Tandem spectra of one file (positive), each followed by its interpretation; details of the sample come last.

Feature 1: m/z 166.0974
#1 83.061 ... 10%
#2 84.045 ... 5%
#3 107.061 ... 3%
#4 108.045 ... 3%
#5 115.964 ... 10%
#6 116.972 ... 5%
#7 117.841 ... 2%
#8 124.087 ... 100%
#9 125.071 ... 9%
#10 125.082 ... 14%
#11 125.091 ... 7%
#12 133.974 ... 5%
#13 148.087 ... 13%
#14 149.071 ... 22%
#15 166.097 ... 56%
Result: Main product ions: 149.071 C8H9N2O+, 148.087 C8H10N3+, 125.071 C6H9N2O+, 124.087 C6H10N3+, 84.045 C4H6NO+, 83.061 C4H7N2+. Ion C8H12N3O+, likely [M+H]+ of C8H11N3O; structure open. (p = 0.86). It comes off at 705 s.
Chance of each structure for C8H11N3O [M+H]+: 0.09 N-(2,5-dimethylpyrimidin-4-yl)acetamide, CC(=O)Nc1nc(C)ncc1C (in silico); 0.04 CC(=O)Nc1cnc(C)nc1C (in silico); 0.04 CC(=O)Nc1nc(C)cnc1C (in silico); 0.83 other

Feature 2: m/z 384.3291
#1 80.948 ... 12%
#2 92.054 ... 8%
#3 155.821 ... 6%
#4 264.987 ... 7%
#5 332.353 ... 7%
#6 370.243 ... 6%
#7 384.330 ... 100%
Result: Unknown. It comes off at 541 s.

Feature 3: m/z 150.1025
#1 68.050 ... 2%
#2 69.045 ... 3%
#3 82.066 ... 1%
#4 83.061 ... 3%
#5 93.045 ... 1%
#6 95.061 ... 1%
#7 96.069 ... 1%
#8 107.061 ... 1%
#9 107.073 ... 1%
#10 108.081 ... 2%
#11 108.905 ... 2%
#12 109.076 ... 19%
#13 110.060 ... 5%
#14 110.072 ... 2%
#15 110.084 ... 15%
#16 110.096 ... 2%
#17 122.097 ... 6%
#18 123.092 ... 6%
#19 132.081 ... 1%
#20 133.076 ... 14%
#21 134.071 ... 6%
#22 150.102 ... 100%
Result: Peaks explained: 134.071 C7H8N3+, 133.076 C8H9N2+, 123.092 C7H11N2+, 109.076 C6H9N2+. Composition C8H12N3+; not identified further. (p = 1.00). It comes off at 708 s.

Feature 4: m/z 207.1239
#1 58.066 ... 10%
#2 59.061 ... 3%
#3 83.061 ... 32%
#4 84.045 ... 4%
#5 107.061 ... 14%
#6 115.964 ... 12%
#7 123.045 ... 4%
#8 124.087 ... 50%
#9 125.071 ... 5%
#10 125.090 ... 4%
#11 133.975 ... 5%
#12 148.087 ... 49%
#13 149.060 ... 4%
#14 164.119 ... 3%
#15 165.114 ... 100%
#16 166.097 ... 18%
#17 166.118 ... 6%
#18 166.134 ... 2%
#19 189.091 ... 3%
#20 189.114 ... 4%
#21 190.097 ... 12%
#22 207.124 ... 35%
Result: Fragments: 165.114 C8H13N4+, 124.087 C6H10N3+. Composition C10H15N4O+; not identified further. (p = 0.99). It comes off at 709 s.

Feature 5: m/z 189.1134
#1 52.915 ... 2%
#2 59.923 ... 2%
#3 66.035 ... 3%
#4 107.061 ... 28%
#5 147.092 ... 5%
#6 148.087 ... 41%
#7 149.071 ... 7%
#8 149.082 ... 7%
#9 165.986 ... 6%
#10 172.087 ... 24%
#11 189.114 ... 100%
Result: Peaks explained: 148.087 C8H10N3+, 107.061 C6H7N2+. Composition C10H13N4+; not identified further. (p = 1.00). It comes off at 706 s.

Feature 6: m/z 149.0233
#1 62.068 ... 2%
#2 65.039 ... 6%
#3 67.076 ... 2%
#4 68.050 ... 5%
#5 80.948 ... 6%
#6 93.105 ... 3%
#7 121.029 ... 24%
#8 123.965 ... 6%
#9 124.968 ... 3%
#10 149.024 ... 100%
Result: Peaks explained: 121.029 C7H5O2+, 65.039 C5H5+. Composition C8H5O3+; not identified further. (p = 1.00). It comes off at 541 s.

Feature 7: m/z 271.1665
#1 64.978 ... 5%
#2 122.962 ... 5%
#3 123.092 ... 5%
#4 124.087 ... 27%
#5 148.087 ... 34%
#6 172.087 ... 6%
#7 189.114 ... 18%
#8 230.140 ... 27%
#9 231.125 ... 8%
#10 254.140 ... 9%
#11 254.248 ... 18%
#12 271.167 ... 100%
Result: Composition C14H19N6+; not identified further. Another ion of the same compound would help confirm this. (p = 0.98). It comes off at 710 s.

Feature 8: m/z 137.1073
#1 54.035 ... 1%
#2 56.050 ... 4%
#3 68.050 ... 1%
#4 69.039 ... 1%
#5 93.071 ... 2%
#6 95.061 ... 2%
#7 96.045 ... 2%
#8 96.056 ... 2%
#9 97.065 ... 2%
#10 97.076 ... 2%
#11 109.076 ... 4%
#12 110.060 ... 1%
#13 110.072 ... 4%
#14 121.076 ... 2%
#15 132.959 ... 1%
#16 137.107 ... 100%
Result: Main product ions: 121.076 C7H9N2+, 109.076 C6H9N2+, 95.061 C5H7N2+, 56.050 C3H6N+. Composition C8H13N2+; not identified further. (p = 0.98). It comes off at 705 s.

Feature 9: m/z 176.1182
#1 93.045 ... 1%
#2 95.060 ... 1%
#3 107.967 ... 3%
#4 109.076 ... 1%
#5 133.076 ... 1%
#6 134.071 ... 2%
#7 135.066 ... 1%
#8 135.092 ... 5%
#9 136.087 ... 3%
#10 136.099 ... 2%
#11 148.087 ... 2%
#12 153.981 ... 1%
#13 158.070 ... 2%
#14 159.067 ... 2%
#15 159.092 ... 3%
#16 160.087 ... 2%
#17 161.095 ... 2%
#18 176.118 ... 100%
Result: Assigned ions: 159.092 C10H11N2+, 136.087 C7H10N3+, 135.092 C8H11N2+. Composition C10H14N3+; not identified further. (p = 0.99). It comes off at 709 s.

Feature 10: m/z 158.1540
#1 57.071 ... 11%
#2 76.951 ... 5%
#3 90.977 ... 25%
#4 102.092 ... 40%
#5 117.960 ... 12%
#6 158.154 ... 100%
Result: Assigned ions: 102.092 C5H12NO+, 57.071 C4H9+. Ion C9H20NO+, likely [M+H]+ of C9H19NO; structure open. (p = 0.90). It comes off at 561 s.
Chance of each structure for C9H19NO [M+H]+: 0.39 N,N-dibutylformamide, CCCCN(C=O)CCCC; 0.07 N-tert-butyl-2,2-dimethylpropanamide, CC(C)(C)NC(=O)C(C)(C)C; 0.54 other

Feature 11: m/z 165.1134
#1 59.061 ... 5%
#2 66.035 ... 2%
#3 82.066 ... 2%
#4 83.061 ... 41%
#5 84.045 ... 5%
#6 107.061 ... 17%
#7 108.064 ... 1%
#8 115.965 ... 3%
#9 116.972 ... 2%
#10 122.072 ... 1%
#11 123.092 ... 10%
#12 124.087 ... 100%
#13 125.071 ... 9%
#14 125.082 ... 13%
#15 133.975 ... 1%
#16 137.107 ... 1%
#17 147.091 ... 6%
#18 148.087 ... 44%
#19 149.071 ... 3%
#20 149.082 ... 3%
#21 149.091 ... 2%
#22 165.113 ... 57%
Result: Assigned ions: 148.087 C8H10N3+, 125.082 C5H9N4+, 124.087 C6H10N3+, 123.092 C7H11N2+, 107.061 C6H7N2+, 83.061 C4H7N2+. Composition C8H13N4+; not identified further. (p = 1.00). It comes off at 707 s.

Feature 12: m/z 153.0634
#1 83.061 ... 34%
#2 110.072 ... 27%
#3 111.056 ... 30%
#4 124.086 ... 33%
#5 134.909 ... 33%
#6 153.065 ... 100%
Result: Not annotated. It comes off at 704 s.

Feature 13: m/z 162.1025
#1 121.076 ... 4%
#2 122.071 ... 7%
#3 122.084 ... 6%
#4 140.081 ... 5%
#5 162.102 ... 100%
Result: Fragment formulas: 122.071 C6H8N3+, 121.076 C7H9N2+. Composition C9H12N3+; not identified further. (p = 0.99). It comes off at 706 s.

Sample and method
Source: Rattus norvegicus
MS platform: Q Exactive
Study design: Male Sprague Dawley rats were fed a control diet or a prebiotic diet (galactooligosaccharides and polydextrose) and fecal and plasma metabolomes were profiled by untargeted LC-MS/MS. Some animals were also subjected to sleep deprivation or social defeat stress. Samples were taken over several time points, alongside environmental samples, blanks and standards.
Sleep: sleep deprivation
Material: blood plasma
Extract: methanol-water methanol-water (4:1)
Time: time point 4
Strain: Sprague Dawley
Latitude and longitude as deposited: 42.06 N, 87.67 W
Treatment: prebiotic diet (GOS and polydextrose)
Method: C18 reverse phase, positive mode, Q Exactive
Dataset: ONR Primary - Stool and Plasma
